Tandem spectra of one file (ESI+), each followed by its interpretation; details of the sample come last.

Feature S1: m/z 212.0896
strong (>30%): 130.086 [C6H12NO2+ loss of C2H3NaO2] 212.093
medium (5-30%): 88.077 113.965 131.931 131.976 149.940 155.976 188.926 193.932
-> C8H15NNaO4+; most likely C8H15NO4 as [M+Na]+. No structure assigned. Likely class: Carboxylic acids and derivatives. Confidence 0.92. It comes off at 480 s.
Possible structures for C8H15NO4 [M+Na]+ (probability): 0.19 CC(=O)OCCN(CCO)C(C)=O (in silico); 0.81 not listed

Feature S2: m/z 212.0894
strong (>30%): 130.086 [C6H12NO2+ loss of C2H3NaO2] 212.093
medium (5-30%): 88.076 [C4H10NO+] 113.965 144.067
weak (<5%): 83.023 86.061 131.091 137.061 152.069
-> C8H15NNaO4+; most likely C8H15NO4 as [M+Na]+. No structure assigned. Confidence 0.94. It comes off at 523 s.
Possible structures for C8H15NO4 [M+Na]+ (probability): 0.20 CC(=O)OCCN(CCO)C(C)=O (in silico); 0.04 2-(2-acetyloxyethylamino)ethyl acetate, CC(=O)OCCNCCOC(C)=O; 0.76 not listed

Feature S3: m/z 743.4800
strong (>30%): 195.003 [C3H9NaO6P+]
medium (5-30%): 184.073 [C9H12O4+•] 571.471 [C35H64NaO4+] 572.474 573.486 [C35H66NaO4+]
weak (<5%): 81.070 [C6H9+] 83.086 [C6H11+] 95.086 [C7H11+] 97.102 [C7H13+] 743.480 [C38H73NaO10P+ precursor]
-> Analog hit: PG 32:0 | [M+Na]+ | delta -2.0157 | -H2. Ion C38H73NaO10P+, neutral C38H73O10P. Most simply two fewer hydrogens (one more ring or double bond), position undetermined. The link is tentative. It comes off at 464 s.

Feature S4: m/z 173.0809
strong (>30%): 87.045 [C4H7O2+ loss of C4H6O2] 111.044 [C6H7O2+ loss of C2H6O2] 129.055 [C6H9O3+ loss of C2H4O] 155.070 [C8H11O3+ loss of H2O] 173.081 [C8H13O4+ precursor]
medium (5-30%): 83.050 [C5H7O+ loss of C3H6O3] 100.113 101.060 [C5H9O2+ loss of C3H4O2] 128.144 149.941
-> Composition C8H13O4+; not identified further. Confidence 0.99. It comes off at 528 s.

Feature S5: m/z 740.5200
strong (>30%): 81.070 [C6H9+] 95.086 [C7H11+] 599.503 [C39H67O4+] 600.507
medium (5-30%): 93.070 [C7H9+] 109.101 [C8H13+] 121.101 [C9H13+] 184.073 [C5H15NO4P+] 598.490 601.514
-> Composition C41H75NO8P+; not identified further. Confidence 1.00. It comes off at 467 s.

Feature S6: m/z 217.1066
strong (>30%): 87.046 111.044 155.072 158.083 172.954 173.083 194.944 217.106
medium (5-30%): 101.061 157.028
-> Unassigned. It comes off at 486 s.

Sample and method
Organism: Zea mays
Acquired on: Q-Exactive
This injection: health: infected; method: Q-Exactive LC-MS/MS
Study: 3D-Maize I
